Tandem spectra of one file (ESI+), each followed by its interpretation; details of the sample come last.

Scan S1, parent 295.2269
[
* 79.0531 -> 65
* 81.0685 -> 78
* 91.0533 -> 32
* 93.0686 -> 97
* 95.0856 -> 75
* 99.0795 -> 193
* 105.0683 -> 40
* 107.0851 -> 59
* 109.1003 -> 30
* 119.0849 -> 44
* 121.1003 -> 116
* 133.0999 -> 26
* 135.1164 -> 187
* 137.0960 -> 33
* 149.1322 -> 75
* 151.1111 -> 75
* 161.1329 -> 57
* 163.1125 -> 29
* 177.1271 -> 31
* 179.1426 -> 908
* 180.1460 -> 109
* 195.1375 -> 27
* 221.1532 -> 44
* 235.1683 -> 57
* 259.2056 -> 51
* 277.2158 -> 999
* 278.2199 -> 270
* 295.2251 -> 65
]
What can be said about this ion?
[M+H]+ of FA 18:3;O, C18H30O3; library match, given at the level the spectrum supports. Belongs to fatty acid. Retention 352 s.
Assigned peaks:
  91.0533 C7H7+
  93.0686 C7H9+
  95.0856 C7H11+
  99.0795 C6H11O+
  107.0851 C8H11+
  109.1003 C8H13+
  119.0849 C9H11+
  121.1003 C9H13+
  133.0999 C10H13+
  135.1164 C10H15+
  137.0960 C9H13O+
  149.1322 C11H17+
  151.1111 C10H15O+
  177.1271 C12H17O+
  179.1426 C12H19O+
  195.1375 C12H19O2+
  221.1532 C14H21O2+
  235.1683 C15H23O2+
  259.2056 C18H27O+
  277.2158 C18H29O2+
  295.2251 precursor

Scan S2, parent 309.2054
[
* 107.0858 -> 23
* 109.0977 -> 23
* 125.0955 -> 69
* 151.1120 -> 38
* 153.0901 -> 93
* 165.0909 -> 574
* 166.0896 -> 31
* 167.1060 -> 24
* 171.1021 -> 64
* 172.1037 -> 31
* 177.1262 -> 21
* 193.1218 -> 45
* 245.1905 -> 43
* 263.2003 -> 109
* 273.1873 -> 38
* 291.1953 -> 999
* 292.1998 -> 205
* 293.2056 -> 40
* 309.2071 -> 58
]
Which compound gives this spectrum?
Ion C18H29O4+, likely [M+H]+ of C18H28O4; structure open. Retention 338 s.
Assigned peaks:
  125.0955 C8H13O+
  153.0901 C9H13O2+
  165.0909 C10H13O2+
  193.1218 C12H17O2+
  263.2003 C17H27O2+
  291.1953 C18H27O3+
  309.2071 precursor
Ranked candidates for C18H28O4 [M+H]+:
  CCCc1oc(C(=O)CCCCCCCC(=O)O)c(C)c1C (in silico), p=0.13
  none of these, p=0.87

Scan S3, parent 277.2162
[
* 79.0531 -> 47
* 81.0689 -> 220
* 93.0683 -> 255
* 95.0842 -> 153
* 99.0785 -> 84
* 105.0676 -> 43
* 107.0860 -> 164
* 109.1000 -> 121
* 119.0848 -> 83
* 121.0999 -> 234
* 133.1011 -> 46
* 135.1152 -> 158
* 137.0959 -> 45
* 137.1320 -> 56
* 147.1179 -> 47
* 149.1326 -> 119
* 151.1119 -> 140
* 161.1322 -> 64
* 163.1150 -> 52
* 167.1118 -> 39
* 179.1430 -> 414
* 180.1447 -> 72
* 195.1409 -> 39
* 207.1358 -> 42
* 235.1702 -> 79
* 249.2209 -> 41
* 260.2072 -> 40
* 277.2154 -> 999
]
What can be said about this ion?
Ion formula C18H29O2+; adduct and structure open. Retention 352 s.
Assigned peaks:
  79.0531 C6H7+
  81.0689 C6H9+
  95.0842 C7H11+
  107.0860 C8H11+
  109.1000 C8H13+
  119.0848 C9H11+
  121.0999 C9H13+
  133.1011 C10H13+
  137.0959 C9H13O+
  137.1320 C10H17+
  149.1326 C11H17+
  151.1119 C10H15O+
  161.1322 C12H17+
  179.1430 C12H19O+
  249.2209 C17H29O+
  277.2154 precursor

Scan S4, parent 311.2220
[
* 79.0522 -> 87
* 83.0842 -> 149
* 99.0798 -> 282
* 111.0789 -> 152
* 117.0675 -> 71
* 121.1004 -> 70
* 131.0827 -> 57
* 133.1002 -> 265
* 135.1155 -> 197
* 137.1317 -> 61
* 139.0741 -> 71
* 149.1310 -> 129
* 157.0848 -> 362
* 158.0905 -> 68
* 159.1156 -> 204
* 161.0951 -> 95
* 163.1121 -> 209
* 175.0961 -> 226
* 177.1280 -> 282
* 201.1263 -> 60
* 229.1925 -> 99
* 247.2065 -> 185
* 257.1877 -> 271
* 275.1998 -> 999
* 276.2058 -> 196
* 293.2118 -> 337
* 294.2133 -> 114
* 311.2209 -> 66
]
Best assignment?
Ion formula C18H31O4+; adduct and structure open. Retention 286 s.
Assigned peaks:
  83.0842 C6H11+
  99.0798 C6H11O+
  121.1004 C9H13+
  133.1002 C10H13+
  135.1155 C10H15+
  137.1317 C10H17+
  139.0741 C8H11O2+
  149.1310 C11H17+
  157.0848 C8H13O3+
  159.1156 C12H15+
  161.0951 C11H13O+
  175.0961 C8H15O4+
  275.1998 C18H27O2+
  311.2209 precursor

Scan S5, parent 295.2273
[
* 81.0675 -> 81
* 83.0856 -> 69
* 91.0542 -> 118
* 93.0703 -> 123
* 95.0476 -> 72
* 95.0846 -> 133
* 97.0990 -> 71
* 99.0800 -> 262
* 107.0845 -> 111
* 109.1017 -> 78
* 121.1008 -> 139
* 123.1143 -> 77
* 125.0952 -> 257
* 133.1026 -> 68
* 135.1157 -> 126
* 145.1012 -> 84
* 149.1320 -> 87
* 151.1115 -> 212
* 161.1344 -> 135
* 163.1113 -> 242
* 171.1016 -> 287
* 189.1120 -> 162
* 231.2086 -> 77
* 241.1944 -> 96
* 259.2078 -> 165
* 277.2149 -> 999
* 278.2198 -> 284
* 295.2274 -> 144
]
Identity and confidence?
Ion C18H31O3+, likely [M+H]+ of C18H30O3; structure open. Retention 291 s.
Assigned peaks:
  83.0856 C6H11+
  91.0542 C7H7+
  93.0703 C7H9+
  95.0846 C7H11+
  99.0800 C6H11O+
  107.0845 C8H11+
  121.1008 C9H13+
  125.0952 C8H13O+
  135.1157 C10H15+
  145.1012 C11H13+
  149.1320 C11H17+
  151.1115 C10H15O+
  163.1113 C11H15O+
  171.1016 C9H15O3+
  241.1944 C18H25+
  277.2149 C18H29O2+
  295.2274 precursor

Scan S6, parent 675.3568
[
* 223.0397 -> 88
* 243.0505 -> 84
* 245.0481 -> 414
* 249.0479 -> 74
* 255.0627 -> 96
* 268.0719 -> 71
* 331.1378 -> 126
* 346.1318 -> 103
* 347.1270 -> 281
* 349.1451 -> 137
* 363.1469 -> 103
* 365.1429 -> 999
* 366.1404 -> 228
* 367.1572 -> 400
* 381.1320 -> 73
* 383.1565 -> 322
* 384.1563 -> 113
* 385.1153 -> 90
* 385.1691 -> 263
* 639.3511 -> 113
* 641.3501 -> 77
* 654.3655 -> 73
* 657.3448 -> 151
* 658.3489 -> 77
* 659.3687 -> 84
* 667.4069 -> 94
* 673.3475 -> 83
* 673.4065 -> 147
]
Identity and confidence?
Formula C36H44F2N8O3 ([M+H]+), rings plus double bonds: 18. No structure assigned. Retention 327 s.
Assigned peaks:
  243.0505 C11H7N4O3+
  245.0481 C13H8FNO3+•
  255.0627 C8H8FN6O3+
  268.0719 C12H7FN7+
  346.1318 C24H16N3+
  347.1270 C23H15N4+
  366.1404 C21H18F2N3O+
  367.1572 C17H21F2N4O3+
  381.1320 C23H17N4O2+
  639.3511 C36H44FN8O2+
  657.3448 C36H43F2N8O2+

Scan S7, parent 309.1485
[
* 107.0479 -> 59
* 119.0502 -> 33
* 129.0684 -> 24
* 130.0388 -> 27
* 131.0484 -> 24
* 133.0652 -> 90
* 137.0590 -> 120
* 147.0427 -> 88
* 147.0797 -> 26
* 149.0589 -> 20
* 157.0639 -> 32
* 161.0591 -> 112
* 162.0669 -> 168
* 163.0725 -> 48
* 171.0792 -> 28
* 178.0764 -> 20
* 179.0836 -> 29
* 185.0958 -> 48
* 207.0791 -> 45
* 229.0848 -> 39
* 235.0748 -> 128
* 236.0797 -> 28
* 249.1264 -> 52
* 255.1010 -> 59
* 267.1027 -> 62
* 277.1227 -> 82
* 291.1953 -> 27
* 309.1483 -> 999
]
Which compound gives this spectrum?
Ion C20H21O3+, likely [M+H]+ of C20H20O3; structure open. Retention 278 s.
Assigned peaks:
  107.0479 C7H7O+
  129.0684 C10H9+
  131.0484 C9H7O+
  133.0652 C9H9O+
  137.0590 C8H9O2+
  147.0427 C9H7O2+
  147.0797 C10H11O+
  149.0589 C9H9O2+
  157.0639 C11H9O+
  161.0591 C10H9O2+
  162.0669 C10H10O2+•
  171.0792 C12H11O+
  178.0764 C14H10+•
  185.0958 C13H13O+
  207.0791 C15H11O+
  229.0848 C14H13O3+
  235.0748 C16H11O2+
  249.1264 C18H17O+
  255.1010 C16H15O3+
  309.1483 precursor

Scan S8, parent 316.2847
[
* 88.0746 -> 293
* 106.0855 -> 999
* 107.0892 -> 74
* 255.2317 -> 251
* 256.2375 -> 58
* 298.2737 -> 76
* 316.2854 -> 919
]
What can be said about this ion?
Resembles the [M+H]+ spectrum of Lauryl diethanolamide (CCCCCCCCCCCC(=O)N(CCO)CCO, m/z 288.2533); the precursor differs by +C2H4. Formula C18H37NO3, [M+H]+. Likely change: C2H4 more (chain two carbons longer, or two methyls). The formula is firmer than the structure. Retention 346 s.
Assigned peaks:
  88.0746 C4H10NO+
  106.0855 C4H12NO2+
  255.2317 C16H31O2+
  298.2737 C18H36NO2+
  316.2854 precursor

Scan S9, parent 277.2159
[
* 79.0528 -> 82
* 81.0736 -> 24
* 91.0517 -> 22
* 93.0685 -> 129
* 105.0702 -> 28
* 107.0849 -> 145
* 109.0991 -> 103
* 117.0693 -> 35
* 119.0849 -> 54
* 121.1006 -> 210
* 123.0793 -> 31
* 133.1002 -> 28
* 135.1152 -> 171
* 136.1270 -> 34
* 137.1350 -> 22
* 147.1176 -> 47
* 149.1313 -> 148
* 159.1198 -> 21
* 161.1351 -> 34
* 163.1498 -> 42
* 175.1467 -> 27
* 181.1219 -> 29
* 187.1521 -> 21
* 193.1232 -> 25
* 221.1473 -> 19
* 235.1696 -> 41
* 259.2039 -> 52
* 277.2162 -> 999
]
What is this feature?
Ion formula C18H29O2+; adduct and structure open. Retention 326 s.
Assigned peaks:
  93.0685 C7H9+
  105.0702 C8H9+
  107.0849 C8H11+
  117.0693 C9H9+
  119.0849 C9H11+
  121.1006 C9H13+
  123.0793 C8H11O+
  133.1002 C10H13+
  149.1313 C11H17+
  175.1467 C13H19+
  181.1219 C11H17O2+
  259.2039 C18H27O+
  277.2162 precursor

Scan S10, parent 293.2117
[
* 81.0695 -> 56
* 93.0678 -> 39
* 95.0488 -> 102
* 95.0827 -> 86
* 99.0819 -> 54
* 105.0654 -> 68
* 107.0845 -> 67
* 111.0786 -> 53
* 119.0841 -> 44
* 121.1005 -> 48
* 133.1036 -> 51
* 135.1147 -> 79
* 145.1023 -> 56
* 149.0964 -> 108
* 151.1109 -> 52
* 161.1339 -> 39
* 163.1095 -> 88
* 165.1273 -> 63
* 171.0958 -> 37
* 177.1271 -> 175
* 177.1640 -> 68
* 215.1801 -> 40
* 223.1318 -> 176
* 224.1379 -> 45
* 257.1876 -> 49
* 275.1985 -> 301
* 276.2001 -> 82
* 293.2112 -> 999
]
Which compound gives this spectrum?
Ion formula C18H29O3+; adduct and structure open. Retention 280 s.
Assigned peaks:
  81.0695 C6H9+
  95.0488 C6H7O+
  107.0845 C8H11+
  119.0841 C9H11+
  121.1005 C9H13+
  149.0964 C10H13O+
  151.1109 C10H15O+
  165.1273 C11H17O+
  177.1271 C12H17O+
  223.1318 C13H19O3+
  275.1985 C18H27O2+
  293.2112 precursor

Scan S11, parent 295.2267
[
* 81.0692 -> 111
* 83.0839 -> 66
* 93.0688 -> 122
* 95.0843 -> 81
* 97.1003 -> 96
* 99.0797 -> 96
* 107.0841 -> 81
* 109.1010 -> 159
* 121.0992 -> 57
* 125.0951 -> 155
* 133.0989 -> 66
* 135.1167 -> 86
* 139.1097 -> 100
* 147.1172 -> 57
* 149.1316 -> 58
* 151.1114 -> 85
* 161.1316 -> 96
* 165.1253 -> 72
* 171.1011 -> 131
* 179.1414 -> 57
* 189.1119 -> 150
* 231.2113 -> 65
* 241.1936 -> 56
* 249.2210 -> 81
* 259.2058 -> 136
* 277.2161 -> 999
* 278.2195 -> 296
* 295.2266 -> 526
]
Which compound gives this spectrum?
Ion formula C18H31O3+; adduct and structure open. Retention 305 s.
Assigned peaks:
  81.0692 C6H9+
  93.0688 C7H9+
  95.0843 C7H11+
  97.1003 C7H13+
  99.0797 C6H11O+
  109.1010 C8H13+
  125.0951 C8H13O+
  135.1167 C10H15+
  149.1316 C11H17+
  151.1114 C10H15O+
  161.1316 C12H17+
  171.1011 C9H15O3+
  179.1414 C12H19O+
  241.1936 C18H25+
  249.2210 C17H29O+
  277.2161 C18H29O2+
  295.2266 precursor

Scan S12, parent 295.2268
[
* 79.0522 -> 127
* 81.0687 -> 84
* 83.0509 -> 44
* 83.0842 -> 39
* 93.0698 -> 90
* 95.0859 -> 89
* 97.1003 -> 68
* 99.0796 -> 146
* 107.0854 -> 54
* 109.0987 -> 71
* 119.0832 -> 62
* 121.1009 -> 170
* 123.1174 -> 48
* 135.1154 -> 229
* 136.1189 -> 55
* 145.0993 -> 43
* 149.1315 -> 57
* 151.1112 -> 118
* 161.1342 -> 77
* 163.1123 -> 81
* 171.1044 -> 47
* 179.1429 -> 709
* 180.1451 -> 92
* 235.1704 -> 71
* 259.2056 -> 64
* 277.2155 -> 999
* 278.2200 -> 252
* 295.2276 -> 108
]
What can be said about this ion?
Lipid FA 18:3;O (C18H30O3, [M+H]+), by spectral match. Retention 351 s.
Assigned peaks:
  81.0687 C6H9+
  93.0698 C7H9+
  95.0859 C7H11+
  97.1003 C7H13+
  99.0796 C6H11O+
  107.0854 C8H11+
  121.1009 C9H13+
  135.1154 C10H15+
  149.1315 C11H17+
  151.1112 C10H15O+
  179.1429 C12H19O+
  259.2056 C18H27O+
  277.2155 C18H29O2+
  295.2276 precursor

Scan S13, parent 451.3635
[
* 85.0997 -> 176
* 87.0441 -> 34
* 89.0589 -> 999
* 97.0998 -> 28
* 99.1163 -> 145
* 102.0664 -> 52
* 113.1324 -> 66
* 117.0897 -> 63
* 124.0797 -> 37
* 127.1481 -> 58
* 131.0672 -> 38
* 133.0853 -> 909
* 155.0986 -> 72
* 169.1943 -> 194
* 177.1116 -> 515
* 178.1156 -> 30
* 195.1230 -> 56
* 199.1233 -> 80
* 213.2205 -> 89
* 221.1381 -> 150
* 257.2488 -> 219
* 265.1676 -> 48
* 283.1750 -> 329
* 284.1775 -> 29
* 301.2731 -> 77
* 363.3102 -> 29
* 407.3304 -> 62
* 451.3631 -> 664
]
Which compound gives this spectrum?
Ion C24H51O7+, likely [M+H]+ of C24H50O7; structure open. Likely class: Organooxygen compounds. Retention 387 s.
Assigned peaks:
  99.1163 C7H15+
  113.1324 C8H17+
  117.0897 C6H13O2+
  127.1481 C9H19+
  169.1943 C12H25+
  213.2205 C14H29O+
  283.1750 C12H27O7+
  301.2731 C18H37O3+
  451.3631 precursor
Ranked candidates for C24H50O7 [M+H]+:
  Hexaethylene glycol monododecyl ether, CCCCCCCCCCCCOCCOCCOCCOCCOCCOCCO, p=0.46
  none of these, p=0.54

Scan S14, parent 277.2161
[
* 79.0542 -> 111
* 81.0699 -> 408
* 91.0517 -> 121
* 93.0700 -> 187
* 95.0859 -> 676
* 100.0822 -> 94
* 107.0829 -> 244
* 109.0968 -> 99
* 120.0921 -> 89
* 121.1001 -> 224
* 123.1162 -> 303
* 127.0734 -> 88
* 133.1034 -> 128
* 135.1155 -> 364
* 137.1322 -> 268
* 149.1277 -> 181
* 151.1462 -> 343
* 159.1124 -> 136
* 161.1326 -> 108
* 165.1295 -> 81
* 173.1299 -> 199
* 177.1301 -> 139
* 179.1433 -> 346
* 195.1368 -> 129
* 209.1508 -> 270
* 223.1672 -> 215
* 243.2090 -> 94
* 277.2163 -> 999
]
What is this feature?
Ion formula C18H29O2+; adduct and structure open. Retention 351 s.
Assigned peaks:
  79.0542 C6H7+
  81.0699 C6H9+
  93.0700 C7H9+
  95.0859 C7H11+
  120.0921 C9H12+•
  121.1001 C9H13+
  123.1162 C9H15+
  135.1155 C10H15+
  137.1322 C10H17+
  161.1326 C12H17+
  195.1368 C12H19O2+
  277.2163 precursor

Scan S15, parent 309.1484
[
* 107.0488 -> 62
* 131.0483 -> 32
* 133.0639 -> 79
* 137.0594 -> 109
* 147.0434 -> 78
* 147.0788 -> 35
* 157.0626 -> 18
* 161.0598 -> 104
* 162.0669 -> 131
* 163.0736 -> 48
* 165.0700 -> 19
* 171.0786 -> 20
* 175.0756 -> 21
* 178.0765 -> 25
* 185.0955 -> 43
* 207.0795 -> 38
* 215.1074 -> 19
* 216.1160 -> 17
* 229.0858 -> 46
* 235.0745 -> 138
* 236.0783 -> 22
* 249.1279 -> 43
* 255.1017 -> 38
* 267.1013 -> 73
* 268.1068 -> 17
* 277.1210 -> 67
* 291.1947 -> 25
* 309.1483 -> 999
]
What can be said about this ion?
Ion C20H21O3+, likely [M+H]+ of C20H20O3; structure open. Retention 277 s.
Assigned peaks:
  107.0488 C7H7O+
  131.0483 C9H7O+
  133.0639 C9H9O+
  137.0594 C8H9O2+
  147.0434 C9H7O2+
  147.0788 C10H11O+
  161.0598 C10H9O2+
  162.0669 C10H10O2+•
  165.0700 C13H9+
  175.0756 C11H11O2+
  178.0765 C14H10+•
  185.0955 C13H13O+
  207.0795 C15H11O+
  229.0858 C14H13O3+
  235.0745 C16H11O2+
  267.1013 C17H15O3+
  277.1210 C19H17O2+
  309.1483 precursor

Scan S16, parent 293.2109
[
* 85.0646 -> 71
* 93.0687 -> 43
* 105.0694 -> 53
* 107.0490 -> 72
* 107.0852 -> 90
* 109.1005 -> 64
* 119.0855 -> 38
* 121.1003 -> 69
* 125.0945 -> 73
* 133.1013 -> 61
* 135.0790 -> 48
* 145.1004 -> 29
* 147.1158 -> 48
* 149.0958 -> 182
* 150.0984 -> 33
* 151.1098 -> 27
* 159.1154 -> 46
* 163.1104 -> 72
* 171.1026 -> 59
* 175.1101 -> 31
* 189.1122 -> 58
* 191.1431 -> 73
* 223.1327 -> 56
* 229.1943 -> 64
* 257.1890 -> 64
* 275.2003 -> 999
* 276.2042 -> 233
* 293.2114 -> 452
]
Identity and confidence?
Ion formula C18H29O3+; adduct and structure open. Retention 283 s.
Assigned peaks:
  85.0646 C5H9O+
  93.0687 C7H9+
  105.0694 C8H9+
  107.0490 C7H7O+
  107.0852 C8H11+
  109.1005 C8H13+
  121.1003 C9H13+
  133.1013 C10H13+
  135.0790 C9H11O+
  147.1158 C11H15+
  149.0958 C10H13O+
  159.1154 C12H15+
  163.1104 C11H15O+
  191.1431 C13H19O+
  223.1327 C13H19O3+
  229.1943 C17H25+
  257.1890 C18H25O+
  275.2003 C18H27O2+
  293.2114 precursor

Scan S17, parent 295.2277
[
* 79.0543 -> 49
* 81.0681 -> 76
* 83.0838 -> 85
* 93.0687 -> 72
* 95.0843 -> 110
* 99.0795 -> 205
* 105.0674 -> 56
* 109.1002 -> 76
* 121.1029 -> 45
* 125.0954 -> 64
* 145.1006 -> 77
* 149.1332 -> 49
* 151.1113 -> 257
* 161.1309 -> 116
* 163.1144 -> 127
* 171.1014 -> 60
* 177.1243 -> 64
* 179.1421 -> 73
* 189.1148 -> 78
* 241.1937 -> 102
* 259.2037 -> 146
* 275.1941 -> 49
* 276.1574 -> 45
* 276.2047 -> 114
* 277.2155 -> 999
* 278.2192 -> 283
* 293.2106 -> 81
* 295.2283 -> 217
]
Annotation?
Ion C18H31O3+, likely [M+H]+ of C18H30O3; structure open. Retention 290 s.
Assigned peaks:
  79.0543 C6H7+
  93.0687 C7H9+
  95.0843 C7H11+
  99.0795 C6H11O+
  109.1002 C8H13+
  125.0954 C8H13O+
  145.1006 C11H13+
  151.1113 C10H15O+
  161.1309 C12H17+
  171.1014 C9H15O3+
  179.1421 C12H19O+
  241.1937 C18H25+
  259.2037 C18H27O+
  277.2155 C18H29O2+
  295.2283 precursor

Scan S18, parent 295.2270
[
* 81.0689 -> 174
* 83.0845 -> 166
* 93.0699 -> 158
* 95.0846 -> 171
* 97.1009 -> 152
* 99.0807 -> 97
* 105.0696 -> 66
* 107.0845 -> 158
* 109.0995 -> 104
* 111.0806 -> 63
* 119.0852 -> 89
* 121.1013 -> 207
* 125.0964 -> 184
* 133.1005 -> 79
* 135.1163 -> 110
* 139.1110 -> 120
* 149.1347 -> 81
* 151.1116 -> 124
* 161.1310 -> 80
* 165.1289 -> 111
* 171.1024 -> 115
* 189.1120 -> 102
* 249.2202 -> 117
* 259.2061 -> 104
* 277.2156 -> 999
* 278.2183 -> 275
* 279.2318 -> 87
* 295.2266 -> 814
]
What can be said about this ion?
Ion formula C18H31O3+; adduct and structure open. Retention 306 s.
Assigned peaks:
  81.0689 C6H9+
  83.0845 C6H11+
  93.0699 C7H9+
  95.0846 C7H11+
  97.1009 C7H13+
  99.0807 C6H11O+
  105.0696 C8H9+
  107.0845 C8H11+
  111.0806 C7H11O+
  119.0852 C9H11+
  121.1013 C9H13+
  125.0964 C8H13O+
  133.1005 C10H13+
  135.1163 C10H15+
  139.1110 C9H15O+
  151.1116 C10H15O+
  161.1310 C12H17+
  249.2202 C17H29O+
  277.2156 C18H29O2+
  295.2266 precursor

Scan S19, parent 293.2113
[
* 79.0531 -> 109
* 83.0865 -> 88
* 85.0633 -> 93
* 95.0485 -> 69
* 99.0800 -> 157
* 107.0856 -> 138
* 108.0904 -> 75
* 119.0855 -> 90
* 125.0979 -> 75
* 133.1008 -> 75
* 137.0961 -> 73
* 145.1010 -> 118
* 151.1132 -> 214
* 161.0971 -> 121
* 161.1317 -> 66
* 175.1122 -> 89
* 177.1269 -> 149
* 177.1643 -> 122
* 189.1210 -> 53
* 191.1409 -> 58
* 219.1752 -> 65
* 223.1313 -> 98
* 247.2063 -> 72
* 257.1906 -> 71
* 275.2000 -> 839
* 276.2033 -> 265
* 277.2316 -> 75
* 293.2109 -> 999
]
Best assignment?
Ion formula C18H29O3+; adduct and structure open. Retention 281 s.
Assigned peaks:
  79.0531 C6H7+
  95.0485 C6H7O+
  99.0800 C6H11O+
  107.0856 C8H11+
  119.0855 C9H11+
  133.1008 C10H13+
  137.0961 C9H13O+
  145.1010 C11H13+
  161.1317 C12H17+
  177.1269 C12H17O+
  223.1313 C13H19O3+
  275.2000 C18H27O2+
  293.2109 precursor

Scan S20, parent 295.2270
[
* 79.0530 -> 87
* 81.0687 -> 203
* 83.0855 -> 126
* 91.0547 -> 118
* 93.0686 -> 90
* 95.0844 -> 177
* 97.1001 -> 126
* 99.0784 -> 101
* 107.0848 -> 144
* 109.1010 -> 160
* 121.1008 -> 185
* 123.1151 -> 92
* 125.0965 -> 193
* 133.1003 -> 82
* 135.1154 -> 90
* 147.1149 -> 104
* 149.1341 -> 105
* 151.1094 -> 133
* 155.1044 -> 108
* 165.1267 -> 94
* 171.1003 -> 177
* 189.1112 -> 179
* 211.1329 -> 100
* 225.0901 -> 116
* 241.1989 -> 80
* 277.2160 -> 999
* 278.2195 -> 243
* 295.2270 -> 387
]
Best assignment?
Ion formula C18H31O3+; adduct and structure open. Retention 297 s.
Assigned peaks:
  79.0530 C6H7+
  81.0687 C6H9+
  83.0855 C6H11+
  91.0547 C7H7+
  93.0686 C7H9+
  95.0844 C7H11+
  97.1001 C7H13+
  107.0848 C8H11+
  109.1010 C8H13+
  121.1008 C9H13+
  125.0965 C8H13O+
  133.1003 C10H13+
  135.1154 C10H15+
  165.1267 C11H17O+
  171.1003 C9H15O3+
  211.1329 C12H19O3+
  277.2160 C18H29O2+
  295.2270 precursor

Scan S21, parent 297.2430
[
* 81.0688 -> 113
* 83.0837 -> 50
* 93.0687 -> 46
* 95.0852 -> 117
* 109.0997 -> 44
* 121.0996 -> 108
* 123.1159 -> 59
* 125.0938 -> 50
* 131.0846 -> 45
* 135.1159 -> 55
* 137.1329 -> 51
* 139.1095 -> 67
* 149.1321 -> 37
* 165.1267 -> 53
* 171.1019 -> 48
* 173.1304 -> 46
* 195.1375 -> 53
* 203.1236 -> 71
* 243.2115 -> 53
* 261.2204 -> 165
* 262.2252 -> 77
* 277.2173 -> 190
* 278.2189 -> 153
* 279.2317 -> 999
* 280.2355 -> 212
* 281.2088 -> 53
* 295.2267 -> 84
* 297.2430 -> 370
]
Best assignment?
Ion formula C18H33O3+; adduct and structure open. Likely class: Fatty Acyls. Retention 307 s.
Assigned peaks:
  81.0688 C6H9+
  93.0687 C7H9+
  95.0852 C7H11+
  109.0997 C8H13+
  123.1159 C9H15+
  131.0846 C10H11+
  135.1159 C10H15+
  165.1267 C11H17O+
  195.1375 C12H19O2+
  261.2204 C18H29O+
  279.2317 C18H31O2+
  281.2088 C17H29O3+
  297.2430 precursor

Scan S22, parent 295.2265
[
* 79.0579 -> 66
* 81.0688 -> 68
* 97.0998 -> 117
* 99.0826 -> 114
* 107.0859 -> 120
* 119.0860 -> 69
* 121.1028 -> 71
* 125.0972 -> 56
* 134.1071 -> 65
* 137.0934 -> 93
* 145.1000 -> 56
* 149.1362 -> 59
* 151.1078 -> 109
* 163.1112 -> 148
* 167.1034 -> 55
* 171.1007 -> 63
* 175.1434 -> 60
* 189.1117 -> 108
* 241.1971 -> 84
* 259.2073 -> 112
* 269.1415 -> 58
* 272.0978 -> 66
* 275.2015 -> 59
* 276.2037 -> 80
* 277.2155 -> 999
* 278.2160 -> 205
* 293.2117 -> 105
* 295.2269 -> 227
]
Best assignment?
Ion formula C18H31O3+; adduct and structure open. Retention 292 s.
Assigned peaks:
  81.0688 C6H9+
  97.0998 C7H13+
  107.0859 C8H11+
  119.0860 C9H11+
  145.1000 C11H13+
  163.1112 C11H15O+
  171.1007 C9H15O3+
  277.2155 C18H29O2+
  295.2269 precursor
